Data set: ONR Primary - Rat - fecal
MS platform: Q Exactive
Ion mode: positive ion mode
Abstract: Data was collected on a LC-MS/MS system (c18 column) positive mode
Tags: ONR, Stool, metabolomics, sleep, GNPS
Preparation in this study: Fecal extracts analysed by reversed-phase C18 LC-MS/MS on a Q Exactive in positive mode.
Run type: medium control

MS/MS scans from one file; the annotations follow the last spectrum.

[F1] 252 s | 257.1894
67.0545	7 [C5H7+]
81.0699	12 [C6H9+]
85.0649	7 [C5H9O+]
91.0541	9 [C7H7+]
95.0854	15 [C7H11+]
117.0699	8 [C9H9+]
119.0856	9 [C9H11+]
129.0694	7 [C10H9+]
131.0855	25 [C10H11+]
143.0858	13 [C11H11+]
145.1011	45 [C11H13+]
147.1167	6 [C11H15+]
155.0849	10 [C12H11+]
157.1014	16 [C12H13+]
159.1169	17 [C12H15+ loss of C6H10O]
169.1009	15 [C13H13+ loss of C5H12O]
171.1167	58 [C13H15+ loss of C5H10O]
173.1322	14 [C13H17+ loss of C5H8O]
183.1168	17 [C14H15+ loss of C4H10O]
185.1321	8 [C14H17+ loss of C4H8O]
187.1116	8 [C13H15O+ loss of C5H10]
197.1326	16 [C15H17+ loss of C3H8O]
199.1480	13 [C15H19+ loss of C3H6O]
201.1271	8 [C14H17O+ loss of C4H8]
211.1479	22 [C16H19+ loss of C2H6O]
215.1429	8 [C15H19O+ loss of C3H6]
239.1792	28 [C18H23+ loss of H2O]
257.1896	100 [C18H25O+ (precursor)]
[F2] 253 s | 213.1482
55.0547	21 [C4H7+]
67.0545	65 [C5H7+]
69.0702	25 [C5H9+]
79.0543	30 [C6H7+]
81.0700	100 [C6H9+]
83.0856	47 [C6H11+]
88.0757	16
91.0542	24 [C7H7+]
93.0698	64 [C7H9+]
95.0853	31 [C7H11+]
97.0648	14 [C6H9O+]
107.0854	40 [C8H11+]
111.0803	18 [C7H11O+]
117.0698	16 [C9H9+ loss of C3H12O3]
121.1010	17 [C9H13+ loss of C3H8O3]
123.1167	11 [C9H15+ loss of C3H6O3]
131.0851	12 [C10H11+ loss of C2H10O3]
133.1008	41 [C10H13+ loss of C2H8O3]
135.1165	27 [C10H15+ loss of C2H6O3]
143.0858	10 [C11H11+ loss of CH10O3]
145.0645	6
145.1009	6 [C11H13+ loss of CH8O3]
149.1324	47 [C11H17+ loss of CH2O2 + H2O]
157.1012	34
159.1169	28 [C12H15+ loss of 3 H2O]
171.1167	29
185.1326	16
195.1382	13 [C12H19O2+ loss of H2O]
[F3] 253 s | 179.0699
55.0184	18 [C3H3O+]
56.9652	9
81.0700	10
91.0542	31 [C7H7+ benzyl/tropylium]
93.0699	7 [C7H9+ loss of C3H2O3]
95.0492	5 [C6H7O+ loss of C4H4O2]
95.0855	5 [C7H11+ loss of C3O3]
97.9912	7
105.0699	21 [C8H9+ loss of C2H2O3]
119.0491	58 [C8H7O+ loss of C2H4O2]
119.0855	12
123.0440	5 [C7H7O2+ from *c1ccc(O)c(OC)c1]
123.0803	6 [C8H11O+ loss of C2O2]
133.0647	20 [C9H9O+ loss of CH2O2]
133.1010	17
136.0518	8
137.0597	8 [C8H9O2+ loss of C2H2O]
137.0961	5
146.0362	7
147.0439	100 [C9H7O2+ coumaroyl acylium]
148.0478	6
151.0754	15 [C9H11O2+ loss of CO]
155.9746	6
161.0597	43 [C10H9O2+ loss of H2O]
161.0958	11
161.1328	8
164.0465	6
179.0709	61 [C10H11O3+ (precursor)]
[F4] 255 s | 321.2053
71.0494	14 [C4H7O+]
95.0854	14 [C7H11+]
99.0804	21 [C6H11O+]
107.0855	27 [C8H11+]
119.0853	10 [C9H11+]
121.1011	25 [C9H13+]
123.0803	13 [C8H11O+]
127.0753	23 [C7H11O2+]
145.1011	23 [C11H13+]
147.1167	23 [C11H15+]
149.0960	36 [C10H13O+]
159.1168	11 [C12H15+]
163.1118	12 [C11H15O+]
167.1067	34 [C10H15O2+]
171.1166	19 [C13H15+]
173.1321	17 [C13H17+]
177.1271	17 [C12H17O+]
185.1321	10 [C14H17+]
187.1480	12 [C14H19+]
205.1586	10 [C14H21O+]
229.1949	15 [C17H25+ loss of C2H4O4]
239.1786	15 [C18H23+ loss of CH6O4]
257.1897	100 [C18H25O+ loss of CH2O2 + H2O]
275.2000	50 [C18H27O2+ loss of CH2O2]
285.1839	16 [C19H25O2+ loss of 2 H2O]
289.0851	13
303.1945	31 [C19H27O3+ loss of H2O]
321.2053	46 [C19H29O4+ (precursor)]
[F5] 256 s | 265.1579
81.0700	3 [C6H9+]
95.0856	4 [C7H11+]
107.0855	3 [C8H11+]
131.0854	3 [C10H11+]
135.1167	3 [C10H15+]
173.0600	3
181.1005	3 [C14H13+ loss of C5H8O]
192.0938	3
195.1167	48 [C15H15+ loss of C4H6O]
196.1203	4
207.1171	8 [C16H15+ loss of C3H6O]
211.1115	3 [C15H15O+ loss of C4H6]
217.1012	3 [C17H13+ loss of C2H8O]
219.1166	3 [C17H15+ loss of C2H6O]
221.0965	3 [C16H13O+ loss of C3H8]
221.1324	10 [C17H17+ loss of C2H4O]
222.1405	3
223.1134	6
223.1483	5 [C17H19+ loss of C2H2O]
232.1249	10 [C18H16+•]
235.1124	5 [C17H15O+ loss of C2H6]
236.1185	6 [C17H16O+•]
237.1282	6 [C17H17O+ loss of C2H4]
237.1632	8 [C18H21+ loss of CO]
247.0963	3
247.1484	19 [C19H19+ loss of H2O]
250.1350	19 [C18H18O+•]
265.1587	100 [C19H21O+ (precursor)]
[F6] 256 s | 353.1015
55.0184	2 [C3H3O+]
107.0854	2 [C8H11+]
121.1016	3
151.0389	5 [C8H7O3+]
173.0594	3 [C11H9O2+]
191.0696	3 [C11H11O3+]
194.0727	4 [C14H10O+•]
222.0673	6 [C15H10O2+•]
234.0670	3
237.0906	21 [C16H13O2+]
239.0712	4 [C15H11O3+]
265.0853	36 [C17H13O3+ loss of C3H4O3]
266.0913	7
267.0649	7 [C16H11O4+ loss of C4H6O2]
280.0731	4 [C17H12O4+•]
282.0887	17 [C17H14O4+•]
288.2025	3
293.0803	35 [C18H13O4+ loss of C2H4O2]
293.1134	2
294.0847	5
295.0595	3 [C17H11O5+ loss of C3H6O]
307.0960	6 [C19H15O4+ loss of CH2O2]
310.0833	13 [C18H14O5+•]
321.1109	4
325.1065	31 [C19H17O5+ loss of CO]
334.2083	6
335.0923	4 [C20H15O5+ loss of H2O]
353.1017	100 [C20H17O6+ (precursor)]
[F7] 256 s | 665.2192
52.9441	2
159.0351	3
169.1242	3
195.8600	3
217.0475	4 [C10H10NaO4+]
231.0631	6 [C11H12NaO4+]
401.1210	5 [C19H22NaO8+]
406.7761	3
425.1211	13 [C21H22NaO8+]
440.1440	100 [C22H25NaO8+•]
441.1474	14
443.8234	4
665.2246	22 [C33H38NaO13+ (precursor)]
[F8] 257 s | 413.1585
67.0545	10 [C5H7+]
95.0857	8 [C7H11+]
105.0699	20 [C8H9+]
107.0852	9 [C8H11+]
109.1013	9 [C8H13+]
133.0283	42 [C8H5O2+]
137.0594	17 [C8H9O2+]
139.0753	30 [C8H11O2+]
151.0751	22 [C9H11O2+]
163.0753	9 [C10H11O2+]
167.0701	18 [C9H11O3+]
175.0752	40 [C11H11O2+]
191.0701	20 [C11H11O3+]
193.0855	45 [C11H13O3+]
201.0906	29 [C13H13O2+]
203.0701	38 [C12H11O3+]
233.0807	9 [C13H13O4+]
285.1123	10 [C17H17O4+]
309.1101	17
313.1430	11 [C19H21O4+]
314.1491	25
324.1351	22 [C20H20O4+•]
342.1461	100 [C20H22O5+•]
353.1384	9 [C21H21O5+ loss of C2H4O2]
355.1873	10
365.1375	9 [C22H21O5+ loss of CH4O2]
371.1844	18
373.1979	32
[F9] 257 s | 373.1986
107.0491	8 [C7H7O+]
121.0283	94 [C7H5O2+]
122.0316	4
123.0801	2
137.0592	2
151.0390	4 [C8H7O3+]
167.0704	4 [C9H11O3+]
176.0830	6
191.0693	2
311.1983	5 [C19H28NaO2+ loss of CH2O3]
355.1199	2
355.1881	45 [C20H28NaO4+ loss of H2O]
356.1921	5
373.1985	100 [C20H30NaO5+ (precursor)]
[F10] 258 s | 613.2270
107.0491	6 [C7H7O+]
131.0489	10 [C9H7O+]
137.0596	46 [C8H9O2+]
145.0648	5 [C10H9O+]
151.0389	31 [C8H7O3+]
153.0547	6 [C8H9O3+]
161.0597	5 [C10H9O2+]
163.0755	5 [C10H11O2+]
167.0702	100 [C9H11O3+]
173.0598	20 [C11H9O2+]
175.0752	5 [C11H11O2+]
181.0494	53 [C9H9O4+]
191.0700	60 [C11H11O3+]
192.0748	4
195.0647	6 [C10H11O4+]
203.0702	4 [C12H11O3+]
205.0858	7 [C12H13O3+]
233.0805	15 [C13H13O4+]
234.0884	5
235.0961	7 [C13H15O4+]
263.0911	8 [C14H15O5+]
315.1228	4
323.0910	4
357.1321	6 [C20H21O6+]
385.1278	5 [C21H21O7+]
387.1442	28 [C21H23O7+]
417.1538	28 [C22H25O8+]
418.1576	4
[F11] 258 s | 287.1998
81.0700	4 [C6H9+]
85.0648	9 [C5H9O+]
95.0854	7 [C7H11+]
105.0698	4 [C8H9+]
107.0853	5 [C8H11+]
109.1010	4 [C8H13+]
121.1012	5 [C9H13+]
131.0855	4 [C10H11+]
133.1009	7 [C10H13+]
143.0851	5 [C11H11+]
145.1011	6 [C11H13+]
147.0801	4 [C10H11O+]
147.1167	4 [C11H15+]
157.1011	7 [C12H13+]
159.1169	6 [C12H15+]
171.1168	6 [C13H15+]
183.1163	4 [C14H15+]
185.1323	10 [C14H17+]
195.1167	4
197.1318	4 [C15H17+ loss of C4H10O2]
199.1480	6 [C15H19+ loss of C4H8O2]
211.1476	4 [C16H19+ loss of C3H8O2]
213.1273	7 [C15H17O+ loss of C4H10O]
241.1589	5 [C17H21O+ loss of C2H6O]
241.1949	8 [C18H25+ loss of CH2O2]
251.1791	8 [C19H23+ loss of 2 H2O]
269.1892	14 [C19H25O+ loss of H2O]
287.1997	100 [C19H27O2+ (precursor)]
[F12] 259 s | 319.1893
81.0700	12 [C6H9+]
93.0699	10 [C7H9+]
95.0855	12 [C7H11+]
99.0804	9 [C6H11O+]
105.0700	11 [C8H9+]
107.0855	15 [C8H11+]
109.0646	8 [C7H9O+]
109.1012	11 [C8H13+]
119.0856	10 [C9H11+]
121.1009	8 [C9H13+]
133.1013	9 [C10H13+]
145.1014	10 [C11H13+]
149.0961	14 [C10H13O+]
151.0755	11 [C9H11O2+]
157.1014	9 [C12H13+]
159.1172	23 [C12H15+]
163.1117	11 [C11H15O+]
175.1114	24 [C12H15O+]
185.1325	9 [C14H17+]
187.1116	18 [C13H15O+]
189.1274	10 [C13H17O+]
227.1796	8 [C17H23+ loss of C2H4O4]
233.1177	19 [C14H17O3+ loss of C5H10O]
255.1739	26 [C18H23O+ loss of CH2O2 + H2O]
273.1842	50 [C18H25O2+ loss of CH2O2]
283.1690	8 [C19H23O2+ loss of 2 H2O]
301.1799	34 [C19H25O3+ loss of H2O]
319.1889	100 [C19H27O4+ (precursor)]
[F13] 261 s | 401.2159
55.0547	26 [C4H7+]
67.0546	4 [C5H7+]
69.0703	17 [C5H9+]
79.0546	6 [C6H7+]
81.0700	4 [C6H9+]
83.0856	100 [C6H11+]
93.0699	7 [C7H9+]
95.0491	4
95.0855	4 [C7H11+]
97.1011	58 [C7H13+]
107.0853	15 [C8H11+]
111.0804	41 [C7H11O+]
125.0960	58 [C8H13O+]
129.0908	4 [C7H13O2+]
135.0804	8 [C9H11O+]
139.0751	10 [C8H11O2+]
157.0858	18 [C8H13O3+]
167.0704	34 [C9H11O3+]
171.1016	8 [C9H15O3+]
175.0966	45 [C8H15O4+]
189.1120	35 [C9H17O4+]
213.1116	18 [C11H17O4+]
217.0858	9 [C13H13O3+]
227.1275	15 [C12H19O4+]
355.1862	8
383.1494	6
383.2057	10 [C20H31O7+ loss of H2O]
401.2193	37 [C20H33O8+ (precursor)]
[F14] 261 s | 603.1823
187.0368	12 [C9H8NaO3+]
189.0522	7 [C9H10NaO3+]
201.0517	14 [C10H10NaO3+]
220.2448	6
375.0883	8
378.1115	9
390.1048	8
393.0948	23 [C20H18NaO7+]
408.1183	100 [C21H21NaO7+•]
409.1205	13
603.1850	49 [C31H32NaO11+ (precursor)]
[F15] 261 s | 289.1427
121.0282	2
147.0802	3
161.0596	100 [C10H9O2+]
162.0630	7
173.0596	14 [C11H9O2+]
187.0752	12 [C12H11O2+]
225.1275	2
243.1378	10 [C16H19O2+ loss of CH2O2]
243.1737	2
289.1433	31 [C17H21O4+ (precursor)]
[F16] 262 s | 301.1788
81.0698	16 [C6H9+]
91.0543	13 [C7H7+]
95.0854	17 [C7H11+]
109.1012	20 [C8H13+]
119.0857	12 [C9H11+]
131.0858	19 [C10H11+]
133.1012	14 [C10H13+]
137.0595	13 [C8H9O2+]
143.0858	12 [C11H11+]
145.1009	19 [C11H13+]
153.0702	13 [C12H9+]
157.1012	16 [C12H13+]
159.1167	17 [C12H15+]
161.0960	13 [C11H13O+]
169.1007	13 [C13H13+]
171.1169	15 [C13H15+]
181.0644	26
181.1007	12 [C14H13+]
197.1326	15 [C15H17+]
199.1121	16 [C14H15O+]
213.0916	18 [C14H13O2+ loss of C5H12O]
213.1267	27 [C15H17O+ loss of C4H8O2]
226.0625	16
237.1637	25 [C18H21+ loss of CH2O2 + H2O]
241.0857	27
255.1741	61 [C18H23O+ loss of CH2O2]
283.1689	63 [C19H23O2+ loss of H2O]
301.1789	100 [C19H25O3+ (precursor)]
[F17] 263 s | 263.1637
81.0700	8 [C6H9+]
93.0700	3
95.0855	10 [C7H11+]
97.0648	4
105.0699	6 [C8H9+]
107.0855	4
109.0285	3
119.0855	3
121.1011	8 [C9H13+]
123.0803	6 [C8H11O+]
125.0961	2
131.0854	3
133.1013	4
135.0802	3
135.1165	4 [C10H15+]
137.0959	2
143.0856	9 [C11H11+]
147.0805	3
147.1170	3
157.1011	6 [C12H13+]
171.1162	3
175.0751	4
199.1479	56 [C15H19+ loss of CH2O2 + H2O]
200.1509	6
201.1639	3
217.1587	100 [C15H21O+ loss of CH2O2]
218.1618	8
263.1638	68 [C16H23O3+ (precursor)]
[F18] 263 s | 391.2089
83.0857	2 [C6H11+]
93.0696	1 [C7H9+]
95.0855	2 [C7H11+]
97.1013	1 [C7H13+]
99.0445	2 [C5H7O2+]
105.0703	2 [C8H9+]
109.0647	2 [C7H9O+]
109.1004	2 [C8H13+]
119.0860	2 [C9H11+]
121.0279	2 [C7H5O2+]
125.0962	3 [C8H13O+]
132.8226	2
135.0803	2 [C9H11O+]
149.0229	2 [C8H5O3+]
149.0956	2 [C10H13O+]
326.9017	2
329.2092	6 [C19H30NaO3+ loss of CH2O3]
355.1868	9
373.1985	33 [C20H30NaO5+ loss of H2O]
374.2018	3
391.2091	100 [C20H32NaO6+ (precursor)]
[F19] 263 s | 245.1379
55.0547	23 [C4H7+]
57.0339	14 [C3H5O+]
67.0545	14 [C5H7+]
69.0338	7 [C4H5O+]
69.0698	5 [C5H9+]
79.0543	9 [C6H7+]
81.0700	10 [C6H9+]
83.0488	4
83.0857	26 [C6H11+]
93.0699	8 [C7H9+]
97.1012	84 [C7H13+]
105.0690	4
107.0855	24 [C8H11+]
109.1014	6 [C8H13+]
123.0433	4
125.0960	100 [C8H13O+]
135.0804	10 [C9H11O+]
143.0843	4
143.1068	6
153.0909	7 [C9H13O2+ loss of C3H8O3]
159.1156	6
171.1002	14
171.1157	4
185.1312	4
189.1120	78 [C9H17O4+ loss of C3H4O]
199.1478	12
227.1263	5
245.1361	62 [C12H21O5+ (precursor)]
[F20] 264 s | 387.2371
55.0547	34 [C4H7+]
67.0546	13 [C5H7+]
69.0337	7 [C4H5O+]
69.0702	7 [C5H9+]
79.0544	20 [C6H7+]
81.0700	13 [C6H9+]
83.0856	31 [C6H11+]
97.1011	94 [C7H13+]
107.0855	32 [C8H11+]
125.0960	100 [C8H13O+]
131.0493	6 [C9H7O+]
135.0805	8 [C9H11O+]
137.0596	33 [C8H9O2+]
143.1066	12 [C8H15O2+]
151.0390	11 [C8H7O3+]
153.0907	11 [C9H13O2+]
167.0702	21 [C9H11O3+]
171.1014	14 [C9H15O3+]
181.0494	14 [C9H9O4+]
189.1119	61 [C9H17O4+]
191.0699	13 [C11H11O3+]
199.1327	7 [C11H19O3+]
227.1277	10 [C12H19O4+]
245.1382	6 [C12H21O5+]
305.0796	7
337.1068	10
357.1327	6
387.2376	28 [C20H35O7+ (precursor)]
[F21] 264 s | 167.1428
55.0547	12 [C4H7+]
57.0339	5 [C3H5O+]
67.0545	18 [C5H7+]
69.0701	43 [C5H9+ loss of C6H10O]
71.0494	8 [C4H7O+ loss of C7H12]
79.0543	9 [C6H7+ loss of C5H12O]
81.0700	30 [C6H9+ loss of C5H10O]
83.0492	3
83.0856	56 [C6H11+ loss of C5H8O]
84.9597	27
85.0648	7 [C5H9O+ loss of C6H10]
93.0698	25 [C7H9+ loss of C4H10O]
95.0855	7 [C7H11+ loss of C4H8O]
97.0647	12 [C6H9O+ loss of C5H10]
97.1011	3 [C7H13+ loss of C4H6O]
99.0803	3
102.9702	4
107.0491	3
107.0855	25 [C8H11+ loss of C3H8O]
109.1011	4 [C8H13+ loss of C3H6O]
111.0803	18 [C7H11O+ loss of C4H8]
121.1010	13 [C9H13+ loss of C2H6O]
123.0439	3
123.1164	3
125.0961	3 [C8H13O+ loss of C3H6]
149.1324	73 [C11H17+ loss of H2O]
150.1358	4
167.1429	100 [C11H19O+ (precursor)]
[F22] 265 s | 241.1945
57.0703	3 [C4H9+]
67.0545	2 [C5H7+]
69.0701	4 [C5H9+]
71.0858	1 [C5H11+]
79.0543	1
81.0699	3 [C6H9+]
91.0542	2 [C7H7+]
93.0697	4 [C7H9+]
95.0854	3 [C7H11+]
105.0699	3 [C8H9+]
117.0699	10 [C9H9+]
121.1010	3 [C9H13+]
129.0698	11 [C10H9+]
131.0854	12 [C10H11+]
133.1012	3 [C10H13+]
143.0854	16 [C11H11+ loss of C7H14]
145.1012	3 [C11H13+ loss of C7H12]
147.1164	6 [C11H15+ loss of C7H10]
157.1010	12 [C12H13+ loss of C6H12]
159.1169	6 [C12H15+ loss of C6H10]
161.1323	3 [C12H17+ loss of C6H8]
171.1167	23 [C13H15+ loss of C5H10]
173.1323	27 [C13H17+ loss of C5H8]
185.1324	31 [C14H17+ loss of C4H8]
186.1360	2
199.1480	26 [C15H19+ loss of C3H6]
213.1633	3 [C16H21+ loss of C2H4]
241.1950	100 [C18H25+ (precursor)]

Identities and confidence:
F1 (257.1894): The ion is C18H25O+. (p = 1.00)
F2 (213.1482): The ion is C12H21O3+.
F3 (179.0699): Putatively Coniferyl aldehyde (C10H10O3, [M+H]+): c1cc(O)c(OC)cc1C=CC=O
F4 (321.2053): Likely formula C19H28O4 ([M+H]+, ion C19H29O4+). (p = 0.71)
F5 (265.1579): The ion is C19H21O+. (p = 1.00)
F6 (353.1015): Likely formula C20H16O6 ([M+H]+, ion C20H17O6+).
F7 (665.2192): Likely formula C33H38O13 ([M+Na]+, ion C33H38NaO13+). Likely class: Furanoid lignans. (p = 0.98).
Structure candidates for C33H38O13 [M+Na]+, most likely first: 0.23 HDPP-syringaresinol, COc1cc(C(=O)C(CO)Oc2c(OC)cc(C3OCC4C(c5cc(OC)c(O)c(OC)c5)OCC34)cc2OC)cc(OC)c1O (in silico) | 0.77 other
F8 (413.1585): Likely formula C23H24O7 ([M+H]+, ion C23H25O7+). (p = 0.76)
F9 (373.1986): Likely formula C20H30O5 ([M+Na]+, ion C20H30NaO5+). (p = 0.92)
F10 (613.2270): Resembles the [M+H]+ spectrum of HDPP-syringaresinol (COc1cc(C(=O)C(CO)Oc2c(OC)cc(C3OCC4C(c5cc(OC)c(O)c(OC)c5)OCC34)cc2OC)cc(OC)c1O, m/z 643.2385); the precursor differs by -CH2O. Likely C32H36O12, observed as [M+H]+. Treat the relationship as a lead only.
F11 (287.1998): The ion is C19H27O2+.
F12 (319.1893): Likely formula C19H26O4 ([M+H]+, ion C19H27O4+).
F13 (401.2159): Ion formula probably C20H33O8+.
F14 (603.1823): Likely formula C31H32O11 ([M+Na]+, ion C31H32NaO11+). Likely class: 2-arylbenzofuran flavonoids. (p = 0.98).
Structure candidates for C31H32O11 [M+Na]+, most likely first: 0.16 COc1cc(C(=O)C(CO)Oc2c(OC)cc(C3Oc4c(OC)cc(C=CC=O)cc4C3CO)cc2OC)ccc1O (in silico) | 0.84 other
F15 (289.1427): The ion is C17H21O4+. (p = 1.00)
F16 (301.1788): The ion is C19H25O3+. (p = 1.00) Co-elutes with F12, which gives this ion as a fragment: possibly formed in the source.
F17 (263.1637): Likely formula C16H22O3 ([M+H]+, ion C16H23O3+). (p = 0.94)
F18 (391.2089): Likely formula C20H32O6 ([M+Na]+, ion C20H32NaO6+). (p = 1.00)
F19 (245.1379): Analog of Diethyl 2-methyl-3-oxosuccinate (CCOC(=O)C(=O)C(C)C(=O)OCC); mass difference +42.0470, +C3H6. Formula C12H20O5, [M+H]+. The link is tentative.
F20 (387.2371): The ion is C20H35O7+.
F21 (167.1428): The ion is C11H19O+.
F22 (241.1945): The ion is C18H25+.
